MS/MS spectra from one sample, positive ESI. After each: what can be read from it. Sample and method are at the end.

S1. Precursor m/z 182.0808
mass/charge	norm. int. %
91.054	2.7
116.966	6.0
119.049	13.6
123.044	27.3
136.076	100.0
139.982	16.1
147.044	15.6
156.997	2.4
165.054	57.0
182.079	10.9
Putatively Tyrosine (C9H11NO3, [M+H]+): NC(Cc1ccc(O)cc1)C(=O)O Regioisomers cannot be ruled out by MS2. Compound class: Organic acids and derivatives > Carboxylic acids and derivatives. It comes off at 4.9 min.
Fragment ions: m/z 91.054 C7H7+ (loss of C2H5NO3); m/z 119.049 C8H7O+ (loss of CH5NO2); m/z 123.044 C7H7O2+ (loss of C2H5NO); m/z 136.076 C8H10NO+ (loss of CH2O2); m/z 147.044 C9H7O2+ (loss of H2O + NH3); m/z 165.054 C9H9O3+ (loss of NH3); m/z 182.079 C9H12NO3+ (precursor)

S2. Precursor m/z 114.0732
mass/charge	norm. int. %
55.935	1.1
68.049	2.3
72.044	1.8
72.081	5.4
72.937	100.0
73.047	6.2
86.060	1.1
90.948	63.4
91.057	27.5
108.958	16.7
No annotation. It comes off at 4.9 min.

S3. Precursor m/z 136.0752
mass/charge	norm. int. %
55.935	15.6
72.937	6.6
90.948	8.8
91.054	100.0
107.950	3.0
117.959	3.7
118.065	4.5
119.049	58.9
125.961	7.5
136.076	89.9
Composition C8H10NO+; not identified further. May be an in-source fragment. It comes off at 5.0 min.
Fragment ions: m/z 91.054 C7H7+ (loss of CH3NO); m/z 118.065 C8H8N+ (loss of H2O); m/z 119.049 C8H7O+ (loss of NH3); m/z 136.076 C8H10NO+ (precursor)

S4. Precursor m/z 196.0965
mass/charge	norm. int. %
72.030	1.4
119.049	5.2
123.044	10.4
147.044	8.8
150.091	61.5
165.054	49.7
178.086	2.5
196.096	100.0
[M+H]+, C10H13NO3, CNC(Cc1ccc(O)cc1)C(=O)O, N-Methyltyrosine [level 2] A positional isomer or stereoisomer could give the same spectrum. Belongs to Organic acids and derivatives / Carboxylic acids and derivatives. It comes off at 5.0 min.
Fragment ions: m/z 119.049 C8H7O+ (loss of C2H7NO2); m/z 123.044 C7H7O2+ (loss of C3H7NO); m/z 147.044 C9H7O2+ (loss of CH7NO); m/z 150.091 C9H12NO+ (loss of CH2O2); m/z 165.054 C9H9O3+ (loss of CH5N); m/z 196.096 C10H14NO3+ (precursor)

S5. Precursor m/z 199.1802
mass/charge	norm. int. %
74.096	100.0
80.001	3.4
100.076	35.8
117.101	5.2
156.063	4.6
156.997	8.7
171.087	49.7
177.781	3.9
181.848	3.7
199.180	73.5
Ion C11H23N2O+, likely [M+H]+ of C11H22N2O; structure open. Class: Organic carbonic acids and derivatives. It comes off at 5.0 min.
Fragment ions: m/z 74.096 C4H12N+; m/z 100.076 C5H10NO+ (loss of C6H13N); m/z 117.101 C5H13N2O+ (loss of C6H10); m/z 199.180 C11H23N2O+ (precursor)
Candidates for C11H22N2O [M+H]+, with the chance of each: 20% 3-cyclohexyl-1,1-diethylurea, CCN(CC)C(=O)NC1CCCCC1; 4% 3-(cyclopentylmethyl)-1,1-diethylurea, CCN(CC)C(=O)NCC1CCCC1; 76% none of these

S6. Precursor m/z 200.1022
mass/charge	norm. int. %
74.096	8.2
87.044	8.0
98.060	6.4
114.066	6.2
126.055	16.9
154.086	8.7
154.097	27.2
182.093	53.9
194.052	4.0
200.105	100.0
Unknown. It comes off at 5.0 min.

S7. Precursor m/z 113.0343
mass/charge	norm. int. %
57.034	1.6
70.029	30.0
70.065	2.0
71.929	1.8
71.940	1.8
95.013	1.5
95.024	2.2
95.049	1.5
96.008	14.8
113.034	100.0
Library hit: Uracil; C4H4N2O2; [M+H]+; O=c1cc[nH]c(=O)[nH]1. Compound class: Diazines. It comes off at 5.0 min.
Fragment ions: m/z 70.029 C3H4NO+ (loss of HNCO); m/z 95.024 C4H3N2O+ (loss of H2O); m/z 96.008 C4H2NO2+ (loss of NH3); m/z 113.034 C4H5N2O2+ (precursor)

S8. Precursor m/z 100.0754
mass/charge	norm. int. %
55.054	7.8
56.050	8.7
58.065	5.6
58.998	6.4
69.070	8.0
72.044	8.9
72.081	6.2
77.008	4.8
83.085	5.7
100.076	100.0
Composition C5H10NO+; not identified further. It comes off at 5.1 min.
Fragment ions: m/z 55.054 C4H7+ (loss of CH3NO); m/z 56.050 C3H6N+ (loss of C2H4O); m/z 58.065 C3H8N+ (loss of C2H2O); m/z 72.044 C3H6NO+ (loss of C2H4); m/z 72.081 C4H10N+ (loss of CO); m/z 100.076 C5H10NO+ (precursor)

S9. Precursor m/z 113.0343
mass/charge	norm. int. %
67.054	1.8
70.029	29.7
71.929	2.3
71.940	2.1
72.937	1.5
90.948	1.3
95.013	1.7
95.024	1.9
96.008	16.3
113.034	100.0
Ion C4H5N2O2+, likely [M+H]+ of C4H4N2O2; structure open. It comes off at 5.1 min.
Fragment ions: m/z 70.029 C3H4NO+ (loss of HNCO); m/z 95.024 C4H3N2O+ (loss of H2O); m/z 96.008 C4H2NO2+ (loss of NH3); m/z 113.034 C4H5N2O2+ (precursor)
Candidates for C4H4N2O2 [M+H]+, with the chance of each: 48% Uracil, O=c1cc[nH]c(=O)[nH]1; 52% none of these

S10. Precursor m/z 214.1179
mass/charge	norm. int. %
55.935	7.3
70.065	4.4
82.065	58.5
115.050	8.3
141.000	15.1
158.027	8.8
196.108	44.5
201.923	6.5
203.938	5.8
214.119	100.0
Composition C9H16N3O3+; not identified further. It comes off at 5.1 min.
Fragment ions: m/z 70.065 C4H8N+; m/z 82.065 C5H8N+; m/z 115.050 C4H7N2O2+ (loss of C5H9NO); m/z 196.108 C9H14N3O2+ (loss of H2O); m/z 214.119 C9H16N3O3+ (precursor)

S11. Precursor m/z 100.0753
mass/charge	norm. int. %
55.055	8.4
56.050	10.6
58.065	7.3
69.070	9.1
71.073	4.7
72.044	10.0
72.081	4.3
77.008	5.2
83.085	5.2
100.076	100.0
Composition C5H10NO+; not identified further. It comes off at 5.2 min.
Fragment ions: m/z 55.055 C4H7+ (loss of CH3NO); m/z 56.050 C3H6N+ (loss of C2H4O); m/z 58.065 C3H8N+ (loss of C2H2O); m/z 72.044 C3H6NO+ (loss of C2H4); m/z 72.081 C4H10N+ (loss of CO); m/z 100.076 C5H10NO+ (precursor)
Candidates for C5H11NO2 [M+H-H2O]+, with the chance of each: 5% VALINE, CC(C)C(N)C(=O)O; 4% 5-aminopentanoate, NCCCCC(=O)O; 4% 2-amino-4-hydroxypentan-3-one, CC(N)C(=O)C(C)O; 87% none of these

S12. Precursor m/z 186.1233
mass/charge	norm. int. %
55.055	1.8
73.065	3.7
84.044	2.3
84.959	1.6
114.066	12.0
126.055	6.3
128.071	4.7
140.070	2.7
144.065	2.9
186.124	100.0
Composition C8H16N3O2+; not identified further. It comes off at 5.2 min.
Fragment ions: m/z 55.055 C4H7+; m/z 73.065 C4H9O+; m/z 84.044 C4H6NO+; m/z 114.066 C4H8N3O+ (loss of C4H8O); m/z 126.055 C6H8NO2+ (loss of C2H8N2); m/z 128.071 C6H10NO2+ (loss of C2H6N2); m/z 140.070 C7H10NO2+ (loss of CH6N2); m/z 186.124 C8H16N3O2+ (precursor)

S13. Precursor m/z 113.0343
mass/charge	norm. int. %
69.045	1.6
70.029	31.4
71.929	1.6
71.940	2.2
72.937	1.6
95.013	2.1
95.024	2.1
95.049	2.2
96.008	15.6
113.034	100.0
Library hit: Uracil; C4H4N2O2; [M+H]+; [nH]1c(=O)cc[nH]c1=O. Class: Diazines. It comes off at 5.2 min.
Fragment ions: m/z 69.045 C3H5N2+ (loss of CO2); m/z 70.029 C3H4NO+ (loss of HNCO); m/z 95.024 C4H3N2O+ (loss of H2O); m/z 96.008 C4H2NO2+ (loss of NH3); m/z 113.034 C4H5N2O2+ (precursor)

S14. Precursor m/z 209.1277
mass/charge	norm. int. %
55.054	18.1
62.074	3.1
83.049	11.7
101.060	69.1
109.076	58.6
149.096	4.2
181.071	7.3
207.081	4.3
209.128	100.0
Composition C11H17N2O2+; not identified further. It comes off at 5.3 min.
Fragment ions: m/z 55.054 C4H7+; m/z 83.049 C5H7O+; m/z 101.060 C5H9O2+; m/z 109.076 C6H9N2+; m/z 149.096 C10H13O+ (loss of CH4N2O); m/z 209.128 C11H17N2O2+ (precursor)
Candidates for C11H17N2O2 [M]+, with the chance of each: 9% Cc1cc[n+](CCCCC(=O)O)c(N)c1 (in silico); 5% Cc1ccc(N)[n+](CCCCC(=O)O)c1 (in silico); 4% Cc1ccc[n+](CCCCC(=O)O)c1N (in silico); 82% none of these

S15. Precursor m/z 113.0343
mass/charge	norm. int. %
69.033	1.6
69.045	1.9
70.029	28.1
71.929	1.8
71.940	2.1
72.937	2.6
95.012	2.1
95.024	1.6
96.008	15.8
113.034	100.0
[M+H]+, C4H4N2O2, O=c1cc[nH]c(=O)[nH]1, Uracil [level 2] A positional isomer or stereoisomer could give the same spectrum. (Organoheterocyclic compounds / Diazines). It comes off at 5.3 min.
Fragment ions: m/z 69.045 C3H5N2+ (loss of CO2); m/z 70.029 C3H4NO+ (loss of HNCO); m/z 95.024 C4H3N2O+ (loss of H2O); m/z 96.008 C4H2NO2+ (loss of NH3); m/z 113.034 C4H5N2O2+ (precursor)

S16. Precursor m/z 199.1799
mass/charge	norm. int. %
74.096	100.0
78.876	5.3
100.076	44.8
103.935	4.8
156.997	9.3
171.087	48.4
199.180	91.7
Ion C11H23N2O+, likely [M+H]+ of C11H22N2O; structure open. Class: Organic carbonic acids and derivatives. It comes off at 5.4 min.
Fragment ions: m/z 74.096 C4H12N+; m/z 100.076 C5H10NO+ (loss of C6H13N); m/z 199.180 C11H23N2O+ (precursor)
Candidates for C11H22N2O [M+H]+, with the chance of each: 20% 3-cyclohexyl-1,1-diethylurea, CCN(CC)C(=O)NC1CCCCC1; 4% 3-(cyclopentylmethyl)-1,1-diethylurea, CCN(CC)C(=O)NCC1CCCC1; 76% none of these

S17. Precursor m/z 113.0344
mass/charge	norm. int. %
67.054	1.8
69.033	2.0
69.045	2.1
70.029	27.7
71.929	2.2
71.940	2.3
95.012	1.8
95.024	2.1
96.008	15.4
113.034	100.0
[M+H]+, C4H4N2O2, [nH]1c(=O)cc[nH]c1=O, Uracil [level 2]. Class: Organoheterocyclic compounds / Diazines. It comes off at 5.4 min.
Fragment ions: m/z 69.045 C3H5N2+ (loss of CO2); m/z 70.029 C3H4NO+ (loss of HNCO); m/z 95.024 C4H3N2O+ (loss of H2O); m/z 96.008 C4H2NO2+ (loss of NH3); m/z 113.034 C4H5N2O2+ (precursor)

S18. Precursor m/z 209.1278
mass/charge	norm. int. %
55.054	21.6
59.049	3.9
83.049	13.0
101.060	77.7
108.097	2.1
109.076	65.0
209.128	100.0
Ion formula probably C11H17N2O2+. It comes off at 5.5 min.
Fragment ions: m/z 55.054 C4H7+; m/z 59.049 C3H7O+; m/z 83.049 C5H7O+; m/z 101.060 C5H9O2+; m/z 109.076 C6H9N2+; m/z 209.128 C11H17N2O2+ (precursor)

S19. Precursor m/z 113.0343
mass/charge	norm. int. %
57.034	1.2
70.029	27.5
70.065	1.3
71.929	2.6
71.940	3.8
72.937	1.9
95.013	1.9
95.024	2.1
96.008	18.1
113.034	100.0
Level 2: Uracil | C4H4N2O2 | [M+H]+ | O=c1cc[nH]c(=O)[nH]1. (Organoheterocyclic compounds / Diazines). It comes off at 5.5 min.
Fragment ions: m/z 70.029 C3H4NO+ (loss of HNCO); m/z 95.024 C4H3N2O+ (loss of H2O); m/z 96.008 C4H2NO2+ (loss of NH3); m/z 113.034 C4H5N2O2+ (precursor)

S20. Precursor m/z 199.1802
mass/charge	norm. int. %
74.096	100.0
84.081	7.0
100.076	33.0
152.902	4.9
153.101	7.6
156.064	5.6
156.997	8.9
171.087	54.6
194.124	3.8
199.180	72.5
Ion C11H23N2O+, likely [M+H]+ of C11H22N2O; structure open. Class: Organic carbonic acids and derivatives. It comes off at 5.5 min.
Fragment ions: m/z 74.096 C4H12N+; m/z 84.081 C5H10N+; m/z 100.076 C5H10NO+ (loss of C6H13N); m/z 199.180 C11H23N2O+ (precursor)
Candidates for C11H22N2O [M+H]+, with the chance of each: 20% 3-cyclohexyl-1,1-diethylurea, CCN(CC)C(=O)NC1CCCCC1; 4% 3-(cyclopentylmethyl)-1,1-diethylurea, CCN(CC)C(=O)NCC1CCCC1; 76% none of these

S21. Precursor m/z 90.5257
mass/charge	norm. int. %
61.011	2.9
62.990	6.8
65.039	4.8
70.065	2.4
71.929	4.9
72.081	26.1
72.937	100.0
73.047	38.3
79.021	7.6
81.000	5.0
No annotation. It comes off at 5.5 min.

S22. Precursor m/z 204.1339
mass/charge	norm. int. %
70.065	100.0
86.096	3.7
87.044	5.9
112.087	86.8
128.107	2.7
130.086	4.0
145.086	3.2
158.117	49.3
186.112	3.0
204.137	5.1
Composition C8H18N3O3+; not identified further. It comes off at 5.6 min.
Fragment ions: m/z 70.065 C4H8N+; m/z 87.044 C4H7O2+; m/z 112.087 C5H10N3+ (loss of C3H8O3); m/z 130.086 C6H12NO2+ (loss of C2H6N2O)

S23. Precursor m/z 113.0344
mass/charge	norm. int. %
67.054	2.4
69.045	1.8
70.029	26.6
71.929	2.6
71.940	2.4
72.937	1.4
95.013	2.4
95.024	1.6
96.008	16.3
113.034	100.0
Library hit: Uracil; C4H4N2O2; [M+H]+; O=c1cc[nH]c(=O)[nH]1. Class: Organoheterocyclic compounds / Diazines. It comes off at 5.6 min.
Fragment ions: m/z 69.045 C3H5N2+ (loss of CO2); m/z 70.029 C3H4NO+ (loss of HNCO); m/z 95.024 C4H3N2O+ (loss of H2O); m/z 96.008 C4H2NO2+ (loss of NH3); m/z 113.034 C4H5N2O2+ (precursor)

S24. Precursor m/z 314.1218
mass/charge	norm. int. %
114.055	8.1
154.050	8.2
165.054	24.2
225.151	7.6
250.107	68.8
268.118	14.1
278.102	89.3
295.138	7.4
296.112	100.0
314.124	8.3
Ion C14H20NO7+, likely [M+H]+ of C14H19NO7; structure open. Class: Carboxylic acids and derivatives. It comes off at 5.7 min.
Fragment ions: m/z 114.055 C5H8NO2+; m/z 154.050 C7H8NO3+; m/z 165.054 C9H9O3+; m/z 250.107 C13H16NO4+ (loss of CH2O2 + H2O); m/z 268.118 C13H18NO5+ (loss of CH2O2); m/z 278.102 C14H16NO5+ (loss of 2 H2O); m/z 296.112 C14H18NO6+ (loss of H2O); m/z 314.124 C14H20NO7+ (precursor)
Candidates for C14H19NO7 [M+H]+, with the chance of each: 10% O=C(O)C(Cc1ccc(O)cc1)NCC1(O)OCC(O)C1O (in silico); 7% O=C(O)C(Cc1ccc(O)cc1)NCC(=O)C(O)C(O)CO (in silico); 83% none of these

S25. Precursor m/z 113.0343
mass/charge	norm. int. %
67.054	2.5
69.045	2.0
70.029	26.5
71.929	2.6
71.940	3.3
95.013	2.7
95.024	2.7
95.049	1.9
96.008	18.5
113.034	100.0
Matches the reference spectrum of Uracil. Formula C4H4N2O2, ion [M+H]+, structure c1c[nH]c(=O)[nH]c1=O. No standard was run, so an isomer is possible. Belongs to Organoheterocyclic compounds / Diazines. It comes off at 5.7 min.
Fragment ions: m/z 69.045 C3H5N2+ (loss of CO2); m/z 70.029 C3H4NO+ (loss of HNCO); m/z 95.024 C4H3N2O+ (loss of H2O); m/z 96.008 C4H2NO2+ (loss of NH3); m/z 113.034 C4H5N2O2+ (precursor)

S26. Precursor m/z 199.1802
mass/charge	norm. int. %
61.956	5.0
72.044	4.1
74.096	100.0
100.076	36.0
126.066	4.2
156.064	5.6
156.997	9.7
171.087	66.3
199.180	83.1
Ion C11H23N2O+, likely [M+H]+ of C11H22N2O; structure open. Class: Organic carbonic acids and derivatives. It comes off at 5.8 min.
Fragment ions: m/z 72.044 C3H6NO+; m/z 74.096 C4H12N+; m/z 100.076 C5H10NO+ (loss of C6H13N); m/z 199.180 C11H23N2O+ (precursor)
Candidates for C11H22N2O [M+H]+, with the chance of each: 20% 3-cyclohexyl-1,1-diethylurea, CCN(CC)C(=O)NC1CCCCC1; 4% 3-(cyclopentylmethyl)-1,1-diethylurea, CCN(CC)C(=O)NCC1CCCC1; 76% none of these

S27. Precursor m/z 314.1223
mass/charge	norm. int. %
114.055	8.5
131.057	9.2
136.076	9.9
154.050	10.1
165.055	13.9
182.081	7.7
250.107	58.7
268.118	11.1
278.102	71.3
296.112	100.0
Ion C14H20NO7+, likely [M+H]+ of C14H19NO7; structure open. Class: Carboxylic acids and derivatives. It comes off at 5.9 min.
Fragment ions: m/z 114.055 C5H8NO2+; m/z 136.076 C8H10NO+; m/z 154.050 C7H8NO3+; m/z 165.055 C9H9O3+; m/z 182.081 C9H12NO3+; m/z 250.107 C13H16NO4+ (loss of CH2O2 + H2O); m/z 268.118 C13H18NO5+ (loss of CH2O2); m/z 278.102 C14H16NO5+ (loss of 2 H2O); m/z 296.112 C14H18NO6+ (loss of H2O)
Candidates for C14H19NO7 [M+H]+, with the chance of each: 10% O=C(O)C(Cc1ccc(O)cc1)NCC1(O)OCC(O)C1O (in silico); 7% O=C(O)C(Cc1ccc(O)cc1)NCC(=O)C(O)C(O)CO (in silico); 83% none of these

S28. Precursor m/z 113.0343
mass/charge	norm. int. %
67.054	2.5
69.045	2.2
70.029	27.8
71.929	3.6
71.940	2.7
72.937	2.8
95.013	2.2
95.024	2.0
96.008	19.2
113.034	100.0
Ion C4H5N2O2+, likely [M+H]+ of C4H4N2O2; structure open. It comes off at 5.9 min.
Fragment ions: m/z 69.045 C3H5N2+ (loss of CO2); m/z 70.029 C3H4NO+ (loss of HNCO); m/z 95.024 C4H3N2O+ (loss of H2O); m/z 96.008 C4H2NO2+ (loss of NH3); m/z 113.034 C4H5N2O2+ (precursor)
Candidates for C4H4N2O2 [M+H]+, with the chance of each: 49% Uracil, O=c1cc[nH]c(=O)[nH]1; 51% none of these

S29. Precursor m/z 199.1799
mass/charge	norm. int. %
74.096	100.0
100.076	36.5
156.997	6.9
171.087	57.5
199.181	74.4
Ion C11H23N2O+, likely [M+H]+ of C11H22N2O; structure open. Class: Organic carbonic acids and derivatives. It comes off at 6.0 min.
Fragment ions: m/z 74.096 C4H12N+; m/z 100.076 C5H10NO+ (loss of C6H13N); m/z 199.181 C11H23N2O+ (precursor)
Candidates for C11H22N2O [M+H]+, with the chance of each: 20% 3-cyclohexyl-1,1-diethylurea, CCN(CC)C(=O)NC1CCCCC1; 4% 3-(cyclopentylmethyl)-1,1-diethylurea, CCN(CC)C(=O)NCC1CCCC1; 76% none of these

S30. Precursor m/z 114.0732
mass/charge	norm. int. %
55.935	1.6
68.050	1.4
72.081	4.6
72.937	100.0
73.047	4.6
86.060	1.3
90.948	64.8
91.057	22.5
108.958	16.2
No confident match or formula. It comes off at 6.0 min.

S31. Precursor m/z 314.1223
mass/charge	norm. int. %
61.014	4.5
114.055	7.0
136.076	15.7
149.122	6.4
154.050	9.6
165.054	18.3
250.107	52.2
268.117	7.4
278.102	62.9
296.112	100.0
Ion C14H20NO7+, likely [M+H]+ of C14H19NO7; structure open. Class: Carboxylic acids and derivatives. It comes off at 6.0 min.
Fragment ions: m/z 114.055 C5H8NO2+; m/z 136.076 C8H10NO+; m/z 154.050 C7H8NO3+; m/z 165.054 C9H9O3+; m/z 250.107 C13H16NO4+ (loss of CH2O2 + H2O); m/z 268.117 C13H18NO5+ (loss of CH2O2); m/z 278.102 C14H16NO5+ (loss of 2 H2O); m/z 296.112 C14H18NO6+ (loss of H2O)
Candidates for C14H19NO7 [M+H]+, with the chance of each: 10% O=C(O)C(Cc1ccc(O)cc1)NCC1(O)OCC(O)C1O (in silico); 7% O=C(O)C(Cc1ccc(O)cc1)NCC(=O)C(O)C(O)CO (in silico); 83% none of these

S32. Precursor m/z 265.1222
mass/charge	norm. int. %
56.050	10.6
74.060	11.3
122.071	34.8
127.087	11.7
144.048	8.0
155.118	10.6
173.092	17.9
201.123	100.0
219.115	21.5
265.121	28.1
Ion C10H21N2O4S+, likely [M+H]+ of C10H20N2O4S; structure open. Class: Carboxylic acids and derivatives. It comes off at 6.1 min.
Fragment ions: m/z 56.050 C3H6N+; m/z 74.060 C3H8NO+; m/z 127.087 C6H11N2O+; m/z 144.048 C6H10NOS+; m/z 155.118 C8H15N2O+; m/z 173.092 C7H13N2O3+ (loss of C3H8OS); m/z 201.123 C9H17N2O3+ (loss of CH4OS); m/z 219.115 C9H19N2O2S+ (loss of CH2O2); m/z 265.121 C10H21N2O4S+ (precursor)
Candidates for C10H20N2O4S [M+H]+, with the chance of each: 19% CC(C)C(NC(=O)C(N)CCS(C)=O)C(=O)O (in silico); 81% none of these

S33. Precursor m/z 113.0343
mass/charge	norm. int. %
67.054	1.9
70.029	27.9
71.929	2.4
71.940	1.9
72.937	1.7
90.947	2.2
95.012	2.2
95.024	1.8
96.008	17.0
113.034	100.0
Level 2: Uracil | C4H4N2O2 | [M+H]+ | O=c1cc[nH]c(=O)[nH]1. Compound class: Organoheterocyclic compounds / Diazines. It comes off at 6.2 min.
Fragment ions: m/z 70.029 C3H4NO+ (loss of HNCO); m/z 95.024 C4H3N2O+ (loss of H2O); m/z 96.008 C4H2NO2+ (loss of NH3); m/z 113.034 C4H5N2O2+ (precursor)

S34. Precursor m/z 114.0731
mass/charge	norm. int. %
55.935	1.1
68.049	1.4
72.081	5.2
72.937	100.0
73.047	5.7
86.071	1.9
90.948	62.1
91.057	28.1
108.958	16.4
No confident match or formula. It comes off at 6.2 min.

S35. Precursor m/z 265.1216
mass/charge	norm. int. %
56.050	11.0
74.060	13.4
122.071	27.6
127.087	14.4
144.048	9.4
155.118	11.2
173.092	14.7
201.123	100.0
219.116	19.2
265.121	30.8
Ion C10H21N2O4S+, likely [M+H]+ of C10H20N2O4S; structure open. Class: Carboxylic acids and derivatives. It comes off at 6.2 min.
Fragment ions: m/z 56.050 C3H6N+; m/z 74.060 C3H8NO+; m/z 127.087 C6H11N2O+; m/z 144.048 C6H10NOS+; m/z 155.118 C8H15N2O+; m/z 173.092 C7H13N2O3+ (loss of C3H8OS); m/z 201.123 C9H17N2O3+ (loss of CH4OS); m/z 219.116 C9H19N2O2S+ (loss of CH2O2); m/z 265.121 C10H21N2O4S+ (precursor)
Candidates for C10H20N2O4S [M+H]+, with the chance of each: 19% CC(C)C(NC(=O)C(N)CCS(C)=O)C(=O)O (in silico); 81% none of these

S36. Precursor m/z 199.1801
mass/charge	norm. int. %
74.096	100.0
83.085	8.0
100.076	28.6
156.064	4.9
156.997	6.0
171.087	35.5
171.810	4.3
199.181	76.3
Ion C11H23N2O+, likely [M+H]+ of C11H22N2O; structure open. Class: Organic carbonic acids and derivatives. It comes off at 6.3 min.
Fragment ions: m/z 74.096 C4H12N+; m/z 83.085 C6H11+; m/z 100.076 C5H10NO+ (loss of C6H13N); m/z 199.181 C11H23N2O+ (precursor)
Candidates for C11H22N2O [M+H]+, with the chance of each: 20% 3-cyclohexyl-1,1-diethylurea, CCN(CC)C(=O)NC1CCCCC1; 4% 3-(cyclopentylmethyl)-1,1-diethylurea, CCN(CC)C(=O)NCC1CCCC1; 76% none of these

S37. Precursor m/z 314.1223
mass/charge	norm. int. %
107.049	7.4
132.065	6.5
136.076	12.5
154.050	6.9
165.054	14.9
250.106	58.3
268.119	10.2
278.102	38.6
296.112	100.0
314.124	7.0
Ion C14H20NO7+, likely [M+H]+ of C14H19NO7; structure open. Class: Carboxylic acids and derivatives. It comes off at 6.3 min.
Fragment ions: m/z 107.049 C7H7O+; m/z 132.065 C5H10NO3+; m/z 136.076 C8H10NO+; m/z 154.050 C7H8NO3+; m/z 165.054 C9H9O3+; m/z 250.106 C13H16NO4+ (loss of CH2O2 + H2O); m/z 278.102 C14H16NO5+ (loss of 2 H2O); m/z 296.112 C14H18NO6+ (loss of H2O); m/z 314.124 C14H20NO7+ (precursor)
Candidates for C14H19NO7 [M+H]+, with the chance of each: 10% O=C(O)C(Cc1ccc(O)cc1)NCC1(O)OCC(O)C1O (in silico); 7% O=C(O)C(Cc1ccc(O)cc1)NCC(=O)C(O)C(O)CO (in silico); 83% none of these

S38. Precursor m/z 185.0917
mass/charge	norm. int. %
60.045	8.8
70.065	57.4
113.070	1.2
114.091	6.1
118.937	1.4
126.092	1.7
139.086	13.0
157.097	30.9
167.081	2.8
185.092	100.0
Composition C8H13N2O3+; not identified further. Class: Carboxylic acids and derivatives. It comes off at 6.3 min.
Fragment ions: m/z 60.045 C2H6NO+; m/z 70.065 C4H8N+; m/z 114.091 C6H12NO+ (loss of C2HNO2); m/z 139.086 C7H11N2O+ (loss of CH2O2); m/z 157.097 C7H13N2O2+ (loss of CO); m/z 167.081 C8H11N2O2+ (loss of H2O); m/z 185.092 C8H13N2O3+ (precursor)
Candidates for C8H12N2O3 [M+H]+, with the chance of each: 47% O=C1NC(CO)C(=O)N2CCCC12; 53% none of these

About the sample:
Sample origin: Homo sapiens
Method: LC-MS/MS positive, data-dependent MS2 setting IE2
Extract: lyophilized
Material: stool
Treatment: omnivore diet
Study: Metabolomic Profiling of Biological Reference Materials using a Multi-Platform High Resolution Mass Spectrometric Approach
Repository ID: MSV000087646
